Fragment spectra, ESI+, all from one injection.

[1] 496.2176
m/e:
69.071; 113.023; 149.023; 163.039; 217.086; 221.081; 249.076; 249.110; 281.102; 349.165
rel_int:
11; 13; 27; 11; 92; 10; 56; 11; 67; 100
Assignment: Best ion formula, uncertain: C24H34NO10+. Confidence 0.81. Retention 1125 s.
Fragment ions: 349.165: C19H25O6+; 281.102: C14H17O6+; 249.076: C13H13O5+; 221.081: C12H13O4+; 217.086: C13H13O3+; 163.039: C9H7O3+; 149.023: C8H5O3+; 113.023: C5H5O3+; 69.071: C5H9+

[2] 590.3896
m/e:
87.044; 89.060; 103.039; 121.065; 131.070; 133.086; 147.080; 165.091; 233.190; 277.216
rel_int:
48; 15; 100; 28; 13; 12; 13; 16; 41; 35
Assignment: Ion C30H56NO10+, likely [M+NH4]+ of C30H52O10; structure open. Confidence 0.96. Retention 1128 s.
Fragment ions: 277.216: C18H29O2+; 233.190: C16H25O+; 165.091: C10H13O2+; 147.080: C10H11O+; 133.086: C6H13O3+; 131.070: C6H11O3+; 121.065: C8H9O+; 103.039: C4H7O3+; 89.060: C4H9O2+; 87.044: C4H7O2+
Possible structures for C30H52O10 [M+NH4]+ (probability): CC(C)(C)CC(C)(C)c1ccc(OCCOCCOCCOCCOCCOCCOCCOCC(=O)O)cc1 (in silico) 0.18; CCCCCCCCc1ccc(OCCOCCOCCOCCOCCOCCOCCOCC(=O)O)cc1 0.07; other 0.75

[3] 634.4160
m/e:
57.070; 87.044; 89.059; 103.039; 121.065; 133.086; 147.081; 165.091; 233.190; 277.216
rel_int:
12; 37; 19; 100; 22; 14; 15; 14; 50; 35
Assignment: Ion C32H60NO11+, likely [M+NH4]+ of C32H56O11; structure open. Likely class: Benzene and substituted derivatives. Confidence 0.99. Retention 1129 s.
Fragment ions: 277.216: C18H29O2+; 233.190: C16H25O+; 165.091: C10H13O2+; 147.081: C10H11O+; 133.086: C6H13O3+; 121.065: C8H9O+; 103.039: C4H7O3+; 89.059: C4H9O2+; 87.044: C4H7O2+; 57.070: C4H9+
Possible structures for C32H56O11 [M+NH4]+ (probability): CC(C)(C)CC(C)(C)c1ccc(OCCOCCOCCOCCOCCOCCOCCOCCOCC(=O)O)cc1 (in silico) 0.09; CCCCCCCCc1ccccc1OCCOCCOCCOCCOCCOCCOCCOCCOCC(=O)O 0.06; CCCCCCCCc1ccc(OCCOCCOCCOCCOCCOCCOCCOCCOCC(=O)O)cc1 0.03; other 0.82

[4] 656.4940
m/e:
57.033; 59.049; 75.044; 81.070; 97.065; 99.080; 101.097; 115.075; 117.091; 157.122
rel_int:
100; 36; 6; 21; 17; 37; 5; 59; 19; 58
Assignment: Ion C33H70NO11+, likely [M+NH4]+ of C33H66O11; structure open. Likely class: Organooxygen compounds. Confidence 0.96. Retention 1147 s.
Fragment ions: 157.122: C9H17O2+; 117.091: C6H13O2+; 115.075: C6H11O2+; 101.097: C6H13O+; 99.080: C6H11O+; 97.065: C6H9O+; 81.070: C6H9+; 75.044: C3H7O2+; 59.049: C3H7O+; 57.033: C3H5O+
Possible structures for C33H66O11 [M+NH4]+ (probability): C=CCOCC(C)OCC(C)OCC(C)OCC(C)OCC(C)OCC(C)OCC(C)OCC(C)OCC(C)OCC(C)O (in silico) 0.10; C=CCOC(C)COC(C)COC(C)COC(C)COC(C)COC(C)COC(C)COC(C)COC(C)COC(C)CO (in silico) 0.08; CCC(C)(C)C(=O)OCC(C)OCC(C)OCC(C)OCC(C)OCC(C)OCC(C)OCC(C)OCC(C)OCC(C)O 0.03; C=CCOCCCOCCCOCCCOCCCOCCCOCCCOCCCOCCCOCCCOCC(C)O 0.03; other 0.76

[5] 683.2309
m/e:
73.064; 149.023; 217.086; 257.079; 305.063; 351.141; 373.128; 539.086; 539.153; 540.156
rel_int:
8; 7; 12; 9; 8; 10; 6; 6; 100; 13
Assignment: Ion C33H40NaO14+, likely [M+Na]+ of C33H40O14; structure open. Confidence 0.94. Retention 1158 s.
Fragment ions: 539.153: C26H28NaO11+; 373.128: C20H21O7+; 351.141: C16H24NaO7+; 305.063: C13H14NaO7+; 257.079: C13H14NaO4+; 217.086: C13H13O3+; 149.023: C8H5O3+; 73.064: C4H9O+

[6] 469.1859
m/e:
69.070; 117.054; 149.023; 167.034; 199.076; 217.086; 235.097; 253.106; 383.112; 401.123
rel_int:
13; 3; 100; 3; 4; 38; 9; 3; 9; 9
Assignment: Best ion formula, uncertain: C26H29O8+. Confidence 0.58. Retention 1159 s.
Fragment ions: 401.123: C21H21O8+ loss of C5H8; 383.112: C21H19O7+ loss of C5H10O; 235.097: C13H15O4+; 217.086: C13H13O3+; 149.023: C8H5O3+; 69.070: C5H9+

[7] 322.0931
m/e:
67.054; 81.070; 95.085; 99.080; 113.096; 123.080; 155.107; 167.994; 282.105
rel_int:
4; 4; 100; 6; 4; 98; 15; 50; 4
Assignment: Level 4: C16H19NO2S2 | [M+H]+. Retention 1159 s.
Fragment ions: 167.994: C7H6NS2+; 155.107: C9H15O2+; 123.080: C8H11O+; 113.096: C7H13O+; 99.080: C6H11O+; 95.085: C7H11+; 81.070: C6H9+; 67.054: C5H7+

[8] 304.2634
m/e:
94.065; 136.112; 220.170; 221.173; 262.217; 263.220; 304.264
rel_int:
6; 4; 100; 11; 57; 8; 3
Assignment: Ion C20H34NO+, likely [M+H]+ of C20H33NO; structure open. Confidence 0.99. Retention 1163 s.
Fragment ions: 304.264: C20H34NO+ precursor; 262.217: C17H28NO+ loss of C3H6; 220.170: C14H22NO+ loss of C6H12; 136.112: C9H14N+; 94.065: C6H8N+
Possible structures for C20H33NO [M+H]+ (probability): CCCCCCCC(=O)Nc1c(C(C)C)cccc1C(C)C (in silico) 0.16; other 0.84

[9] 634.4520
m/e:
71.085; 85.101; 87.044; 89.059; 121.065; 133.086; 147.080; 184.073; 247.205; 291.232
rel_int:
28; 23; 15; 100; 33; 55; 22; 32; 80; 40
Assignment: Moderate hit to Nonoxynol-9, CCCCCCCCCc1ccc(OCCOCCOCCOCCOCCOCCOCCOCCOCCO)cc1; C33H60O10 as [M+NH4]+. The formula is firmer than the structure. Retention 1163 s.
Fragment ions: 291.232: C19H31O2+; 247.205: C17H27O+; 147.080: C10H11O+; 133.086: C6H13O3+; 121.065: C8H9O+; 89.059: C4H9O2+; 87.044: C4H7O2+; 85.101: C6H13+; 71.085: C5H11+

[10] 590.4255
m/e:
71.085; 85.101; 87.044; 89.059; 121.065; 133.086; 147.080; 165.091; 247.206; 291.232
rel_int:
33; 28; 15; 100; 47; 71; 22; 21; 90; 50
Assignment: Composition C31H60NO9+; not identified further. Likely class: Phenol ethers. Confidence 1.00. Retention 1165 s.
Fragment ions: 291.232: C19H31O2+; 247.206: C17H27O+; 165.091: C10H13O2+; 147.080: C10H11O+; 121.065: C8H9O+; 87.044: C4H7O2+; 85.101: C6H13+; 71.085: C5H11+

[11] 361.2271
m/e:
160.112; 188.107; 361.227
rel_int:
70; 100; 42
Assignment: Ion C24H29N2O+, likely [M+H]+ of C24H28N2O; structure open. Confidence 0.96. Retention 1165 s.
Fragment ions: 361.227: C24H29N2O+ precursor; 188.107: C12H14NO+; 160.112: C11H14N+
Possible structures for C24H28N2O [M+H]+ (probability): CN1C(=CC2C(=O)C(C)(C)c3ccccc3N2C)C(C)(C)c2ccccc21 0.26; CN1C2=CC3(OC2C(C)(C)c2ccccc21)N(C)c1ccccc1C3(C)C 0.11; CN(C)c1ccc(C=C2CCCC(=Cc3ccc(N(C)C)cc3)C2=O)cc1 0.05; other 0.58

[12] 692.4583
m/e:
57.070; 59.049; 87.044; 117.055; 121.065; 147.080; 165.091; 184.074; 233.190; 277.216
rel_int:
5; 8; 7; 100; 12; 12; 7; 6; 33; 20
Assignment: Ion C35H66NO12+, likely [M+NH4]+ of C35H62O12; structure open. Confidence 1.00. Retention 1172 s.
Fragment ions: 277.216: C18H29O2+; 233.190: C16H25O+; 165.091: C10H13O2+; 147.080: C10H11O+; 121.065: C8H9O+; 117.055: C5H9O3+; 87.044: C4H7O2+; 59.049: C3H7O+; 57.070: C4H9+
Possible structures for C35H62O12 [M+NH4]+ (probability): COC(=O)COCCOCCOCCOCCOCCOCCOCCOCCOCCOc1ccc(C(C)(C)CC(C)(C)C)cc1 (in silico) 0.20; CCCCCCCCc1ccc(OCCOCCOCCOCCOCCOCCOCCOCCOCCOCC(=O)OC)cc1 0.06; other 0.74

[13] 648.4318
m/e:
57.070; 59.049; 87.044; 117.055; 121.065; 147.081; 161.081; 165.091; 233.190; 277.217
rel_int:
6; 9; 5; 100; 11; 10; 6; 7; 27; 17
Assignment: Ion C33H62NO11+, likely [M+NH4]+ of C33H58O11; structure open. Confidence 1.00. Retention 1174 s.
Fragment ions: 277.217: C18H29O2+; 233.190: C16H25O+; 165.091: C10H13O2+; 161.081: C7H13O4+; 147.081: C10H11O+; 121.065: C8H9O+; 117.055: C5H9O3+; 87.044: C4H7O2+; 59.049: C3H7O+; 57.070: C4H9+
Possible structures for C33H58O11 [M+NH4]+ (probability): COC(=O)COCCOCCOCCOCCOCCOCCOCCOCCOc1ccc(C(C)(C)CC(C)(C)C)cc1 (in silico) 0.19; CCCCCCCCc1ccc(OCCOCCOCCOCCOCCOCCOCCOCCOCC(=O)OC)cc1 0.04; other 0.77

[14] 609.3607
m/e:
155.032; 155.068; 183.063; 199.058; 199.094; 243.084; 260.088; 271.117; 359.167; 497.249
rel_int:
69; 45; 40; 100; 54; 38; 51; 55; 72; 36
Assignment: Ion C31H54NaO10+, likely [M+Na]+ of C31H54O10; structure open. Confidence 0.93. Retention 1177 s.
Fragment ions: 359.167: C15H28NaO8+; 271.117: C13H19O6+; 243.084: C9H16NaO6+; 199.094: C8H16NaO4+; 199.058: C7H12NaO5+; 183.063: C7H12NaO4+; 155.068: C6H12NaO3+; 155.032: C5H8NaO4+
Possible structures for C31H54O10 [M+Na]+ (probability): CCCCCCCCc1ccc(OCCOCCOCCOCCOCCOCCOCCOCC(=O)OC)cc1 0.16; COC(=O)COCCOCCOCCOCCOCCOCCOCCOc1ccc(C(C)(C)CC(C)(C)C)cc1 (in silico) 0.07; other 0.77

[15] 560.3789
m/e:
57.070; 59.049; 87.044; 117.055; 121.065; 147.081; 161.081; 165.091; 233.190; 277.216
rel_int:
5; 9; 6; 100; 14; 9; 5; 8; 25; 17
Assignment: Ion C29H54NO9+, likely [M+NH4]+ of C29H50O9; structure open. Confidence 0.98. Retention 1179 s.
Fragment ions: 277.216: C18H29O2+; 233.190: C16H25O+; 165.091: C10H13O2+; 161.081: C7H13O4+; 147.081: C10H11O+; 121.065: C8H9O+; 117.055: C5H9O3+; 87.044: C4H7O2+; 59.049: C3H7O+; 57.070: C4H9+
Possible structures for C29H50O9 [M+NH4]+ (probability): COC(=O)COCCOCCOCCOCCOCCOCCOc1ccc(C(C)(C)CC(C)(C)C)cc1 (in silico) 0.22; CCCCCCCCc1ccc(OCCOCCOCCOCCOCCOCCOCC(=O)OC)cc1 0.04; other 0.74

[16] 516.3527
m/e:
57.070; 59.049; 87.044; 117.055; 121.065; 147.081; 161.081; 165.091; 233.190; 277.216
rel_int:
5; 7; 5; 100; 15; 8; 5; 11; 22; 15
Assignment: Ion C27H50NO8+, likely [M+NH4]+ of C27H46O8; structure open. Confidence 0.98. Retention 1182 s.
Fragment ions: 277.216: C18H29O2+; 233.190: C16H25O+; 165.091: C10H13O2+; 161.081: C7H13O4+; 147.081: C10H11O+; 121.065: C8H9O+; 117.055: C5H9O3+; 87.044: C4H7O2+; 59.049: C3H7O+; 57.070: C4H9+
Possible structures for C27H46O8 [M+NH4]+ (probability): COC(=O)COCCOCCOCCOCCOCCOc1ccc(C(C)(C)CC(C)(C)C)cc1 (in silico) 0.23; other 0.77

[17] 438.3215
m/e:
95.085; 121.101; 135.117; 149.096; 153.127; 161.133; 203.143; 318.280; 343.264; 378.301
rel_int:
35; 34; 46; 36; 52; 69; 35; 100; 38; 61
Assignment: Composition C25H44NO5+; not identified further. Confidence 1.00. Retention 1185 s.
Fragment ions: 378.301: C23H40NO3+ loss of C2H4O2; 343.264: C23H35O2+ loss of C2H9NO3; 318.280: C21H36NO+; 203.143: C14H19O+; 161.133: C12H17+; 153.127: C10H17O+; 149.096: C10H13O+; 135.117: C10H15+; 121.101: C9H13+; 95.085: C7H11+

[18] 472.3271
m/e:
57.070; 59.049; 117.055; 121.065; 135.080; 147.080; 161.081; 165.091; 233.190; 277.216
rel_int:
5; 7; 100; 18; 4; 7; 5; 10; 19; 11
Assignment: Ion C25H46NO7+, likely [M+NH4]+ of C25H42O7; structure open. Likely class: Benzene and substituted derivatives. Confidence 0.98. Retention 1186 s.
Fragment ions: 277.216: C18H29O2+; 233.190: C16H25O+; 165.091: C10H13O2+; 161.081: C7H13O4+; 147.080: C10H11O+; 135.080: C9H11O+; 121.065: C8H9O+; 117.055: C5H9O3+; 59.049: C3H7O+; 57.070: C4H9+
Possible structures for C25H42O7 [M+NH4]+ (probability): COC(=O)COCCOCCOCCOCCOc1ccc(C(C)(C)CC(C)(C)C)cc1 (in silico) 0.21; CCCCCCCCc1ccc(OCCOCCOCCOCCOCC(=O)OC)cc1 0.04; other 0.75

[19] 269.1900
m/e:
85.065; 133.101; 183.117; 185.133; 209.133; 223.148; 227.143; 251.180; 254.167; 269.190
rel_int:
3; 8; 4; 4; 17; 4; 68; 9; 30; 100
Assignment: Composition C19H25O+; not identified further. Confidence 1.00. Retention 1188 s.
Fragment ions: 269.190: C19H25O+ precursor; 254.167: C18H22O+•; 251.180: C19H23+ loss of H2O; 227.143: C16H19O+ loss of C3H6; 223.148: C17H19+ loss of C2H6O; 209.133: C16H17+ loss of C3H8O; 185.133: C14H17+ loss of C5H8O; 183.117: C14H15+ loss of C5H10O; 133.101: C10H13+; 85.065: C5H9O+

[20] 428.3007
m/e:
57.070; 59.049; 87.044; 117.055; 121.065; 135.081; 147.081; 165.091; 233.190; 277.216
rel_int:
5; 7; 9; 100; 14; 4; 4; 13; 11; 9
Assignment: Ion C23H42NO6+, likely [M+NH4]+ of C23H38O6; structure open. Confidence 0.98. Retention 1192 s.
Fragment ions: 277.216: C18H29O2+; 233.190: C16H25O+; 165.091: C10H13O2+; 135.081: C9H11O+; 121.065: C8H9O+; 117.055: C5H9O3+; 87.044: C4H7O2+; 59.049: C3H7O+; 57.070: C4H9+
Possible structures for C23H38O6 [M+NH4]+ (probability): COC(=O)COCCOCCOCCOc1ccc(C(C)(C)CC(C)(C)C)cc1 (in silico) 0.20; CCCCCCCCc1ccc(OCCOCCOCCOCC(=O)OC)cc1 0.04; other 0.76

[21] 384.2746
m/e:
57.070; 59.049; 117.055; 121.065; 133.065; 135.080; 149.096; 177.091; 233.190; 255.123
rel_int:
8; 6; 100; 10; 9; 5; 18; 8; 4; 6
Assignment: Composition C21H38NO5+; not identified further. Likely class: Benzene and substituted derivatives. Confidence 1.00. Retention 1197 s.
Fragment ions: 255.123: C13H19O5+; 233.190: C16H25O+; 177.091: C11H13O2+; 149.096: C10H13O+; 135.080: C9H11O+; 133.065: C9H9O+; 121.065: C8H9O+; 117.055: C5H9O3+; 59.049: C3H7O+; 57.070: C4H9+

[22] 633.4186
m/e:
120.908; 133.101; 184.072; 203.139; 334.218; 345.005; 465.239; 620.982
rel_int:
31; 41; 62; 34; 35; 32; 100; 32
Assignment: Unassigned. Retention 1197 s.

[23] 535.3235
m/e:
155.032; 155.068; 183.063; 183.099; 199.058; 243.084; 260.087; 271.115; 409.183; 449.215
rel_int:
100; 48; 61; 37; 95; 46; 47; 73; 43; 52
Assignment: Ion C28H48NaO8+, likely [M+Na]+ of C28H48O8; structure open. Likely class: Benzene and substituted derivatives. Confidence 0.93. Retention 1214 s.
Fragment ions: 449.215: C22H34NaO8+ loss of C6H14; 409.183: C19H30NaO8+; 271.115: C11H20NaO6+; 243.084: C9H16NaO6+; 199.058: C7H12NaO5+; 183.099: C8H16NaO3+; 183.063: C7H12NaO4+; 155.068: C6H12NaO3+; 155.032: C5H8NaO4+

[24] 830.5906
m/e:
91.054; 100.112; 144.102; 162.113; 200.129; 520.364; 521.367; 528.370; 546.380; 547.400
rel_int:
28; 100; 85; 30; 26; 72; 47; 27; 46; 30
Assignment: DGTS or DGTA betaine lipid; DGTS 42:11; C52H79NO7; [M+H]+. Retention 1223 s.
Fragment ions: 547.400: C33H55O6+; 546.380: C32H52NO6+; 521.367: C37H47NO+•; 520.364: C30H50NO6+; 200.129: C10H18NO3+; 162.113: C7H16NO3+; 144.102: C7H14NO2+; 100.112: C6H14N+; 91.054: C7H7+

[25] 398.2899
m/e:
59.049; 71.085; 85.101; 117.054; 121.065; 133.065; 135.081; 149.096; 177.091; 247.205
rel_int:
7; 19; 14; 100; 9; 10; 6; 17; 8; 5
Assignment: Ion C22H40NO5+, likely [M+NH4]+ of C22H36O5; structure open. Confidence 0.97. Retention 1224 s.
Fragment ions: 247.205: C17H27O+; 177.091: C11H13O2+; 149.096: C10H13O+; 135.081: C9H11O+; 133.065: C9H9O+; 121.065: C8H9O+; 117.054: C5H9O3+; 85.101: C6H13+; 71.085: C5H11+; 59.049: C3H7O+

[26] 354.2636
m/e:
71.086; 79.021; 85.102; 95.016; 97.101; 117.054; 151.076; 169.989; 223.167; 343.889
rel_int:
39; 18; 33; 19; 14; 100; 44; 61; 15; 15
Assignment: Composition C20H36NO4+; not identified further. Confidence 0.99. Retention 1233 s.
Fragment ions: 151.076: C9H11O2+; 117.054: C5H9O3+; 97.101: C7H13+; 85.102: C6H13+; 71.086: C5H11+

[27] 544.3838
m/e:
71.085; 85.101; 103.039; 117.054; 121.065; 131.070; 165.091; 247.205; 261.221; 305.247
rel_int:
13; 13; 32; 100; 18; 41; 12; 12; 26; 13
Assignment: Ion C29H54NO8+, likely [M+NH4]+ of C29H50O8; structure open. Confidence 0.91. Retention 1234 s.
Fragment ions: 305.247: C20H33O2+; 261.221: C18H29O+; 247.205: C17H27O+; 165.091: C10H13O2+; 131.070: C6H11O3+; 121.065: C8H9O+; 117.054: C5H9O3+; 103.039: C4H7O3+; 85.101: C6H13+; 71.085: C5H11+

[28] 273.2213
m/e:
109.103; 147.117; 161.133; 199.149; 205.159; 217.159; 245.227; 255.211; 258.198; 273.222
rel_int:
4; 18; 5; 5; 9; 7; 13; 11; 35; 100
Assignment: Composition C19H29O+; not identified further. Confidence 1.00. Retention 1240 s.
Fragment ions: 273.222: C19H29O+ precursor; 258.198: C18H26O+•; 255.211: C19H27+ loss of H2O; 245.227: C18H29+ loss of CO; 217.159: C15H21O+ loss of C4H8; 205.159: C14H21O+ loss of C5H8; 199.149: C15H19+ loss of C4H10O; 161.133: C12H17+; 147.117: C11H15+

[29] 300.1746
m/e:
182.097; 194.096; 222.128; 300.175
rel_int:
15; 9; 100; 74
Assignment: Composition C22H22N+; not identified further. Confidence 0.99. Retention 1242 s.
Fragment ions: 300.175: C22H22N+ precursor; 222.128: C16H16N+ loss of C6H6; 194.096: C14H12N+; 182.097: C13H12N+

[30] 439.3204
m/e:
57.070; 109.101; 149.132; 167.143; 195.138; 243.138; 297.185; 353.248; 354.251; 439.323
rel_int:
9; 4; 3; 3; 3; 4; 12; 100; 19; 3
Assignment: Composition C29H43O3+; not identified further. Confidence 0.97. Retention 1266 s.
Fragment ions: 439.323: C29H43O3+ precursor; 353.248: C24H33O2+ loss of C5H10O; 297.185: C20H25O2+; 109.101: C8H13+; 57.070: C4H9+

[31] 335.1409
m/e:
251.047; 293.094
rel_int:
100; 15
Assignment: Ion C18H24O4P+, likely [M+H]+ of C18H23O4P; structure open. Confidence 0.98. Retention 1270 s.
Fragment ions: 293.094: C15H18O4P+ loss of C3H6; 251.047: C12H12O4P+ loss of C6H12
Possible structures for C18H23O4P [M+H]+ (probability): bis(2-propan-2-ylphenyl) hydrogen phosphate, CC(C)c1ccccc1OP(=O)(O)Oc1ccccc1C(C)C 0.06; bis(4-propan-2-ylphenyl) hydrogen phosphate, CC(C)c1ccc(OP(=O)(O)Oc2ccc(C(C)C)cc2)cc1 0.06; bis(3-propan-2-ylphenyl) hydrogen phosphate, CC(C)c1cccc(OP(=O)(O)Oc2cccc(C(C)C)c2)c1 0.06; other 0.82

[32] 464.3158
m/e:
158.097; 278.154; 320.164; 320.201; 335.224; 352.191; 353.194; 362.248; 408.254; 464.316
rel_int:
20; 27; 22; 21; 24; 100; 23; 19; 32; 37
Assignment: Composition C30H42NO3+; not identified further. Confidence 0.92. Retention 1273 s.
Fragment ions: 464.316: C30H42NO3+ precursor; 408.254: C26H34NO3+ loss of C4H8; 362.248: C25H32NO+; 352.191: C22H26NO3+; 335.224: C23H29NO+•; 320.201: C22H26NO+; 320.164: C21H22NO2+; 278.154: C19H20NO+; 158.097: C11H12N+

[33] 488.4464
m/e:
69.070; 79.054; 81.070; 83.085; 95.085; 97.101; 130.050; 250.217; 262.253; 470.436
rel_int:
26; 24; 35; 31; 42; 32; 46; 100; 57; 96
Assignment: Composition C32H58NO2+; not identified further. Confidence 0.93. Retention 1274 s.
Fragment ions: 470.436: C32H56NO+ loss of H2O; 262.253: C18H32N+; 250.217: C16H28NO+; 97.101: C7H13+; 95.085: C7H11+; 83.085: C6H11+; 81.070: C6H9+; 79.054: C6H7+; 69.070: C5H9+

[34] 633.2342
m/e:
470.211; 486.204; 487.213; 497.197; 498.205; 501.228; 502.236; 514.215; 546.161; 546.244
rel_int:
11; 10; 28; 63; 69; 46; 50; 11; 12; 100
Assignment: No annotation. Retention 1279 s.

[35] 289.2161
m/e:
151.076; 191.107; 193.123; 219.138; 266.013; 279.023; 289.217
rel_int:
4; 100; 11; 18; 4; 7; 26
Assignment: Composition C19H29O2+; not identified further. Confidence 1.00. Retention 1285 s.
Fragment ions: 289.217: C19H29O2+ precursor; 219.138: C14H19O2+ loss of C5H10; 193.123: C12H17O2+ loss of C7H12; 191.107: C12H15O2+ loss of C7H14; 151.076: C9H11O2+

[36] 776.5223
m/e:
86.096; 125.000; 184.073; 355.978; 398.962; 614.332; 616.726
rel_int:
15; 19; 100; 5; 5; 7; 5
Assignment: Level 3: PC 36:7 | C44H74NO8P | [M+H]+. Sum composition; the individual chains are not resolved. Retention 1300 s.
Fragment ions: 184.073: C5H15NO4P+; 125.000: C2H6O4P+; 86.096: C5H12N+

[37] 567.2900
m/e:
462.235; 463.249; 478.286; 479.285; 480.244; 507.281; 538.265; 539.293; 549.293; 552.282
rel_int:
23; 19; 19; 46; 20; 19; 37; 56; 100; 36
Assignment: Unknown. Retention 1301 s.

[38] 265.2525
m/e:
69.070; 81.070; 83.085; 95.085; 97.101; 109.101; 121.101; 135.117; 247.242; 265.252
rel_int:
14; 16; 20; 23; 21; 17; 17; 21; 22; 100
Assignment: Composition C18H33O+; not identified further. Likely class: Fatty Acyls. Confidence 1.00. Retention 1305 s.
Fragment ions: 265.252: C18H33O+ precursor; 247.242: C18H31+ loss of H2O; 135.117: C10H15+; 121.101: C9H13+; 109.101: C8H13+; 97.101: C7H13+; 95.085: C7H11+; 83.085: C6H11+; 81.070: C6H9+; 69.070: C5H9+

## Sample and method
Source given for the study: environmental samples
Mass spectrometer: Q Exactive
Preparation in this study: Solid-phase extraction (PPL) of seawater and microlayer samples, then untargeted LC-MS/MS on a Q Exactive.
Setting: seaspray mesocosm
Extract: solid-phase extraction (PPL)
Material: total organic matter
Study: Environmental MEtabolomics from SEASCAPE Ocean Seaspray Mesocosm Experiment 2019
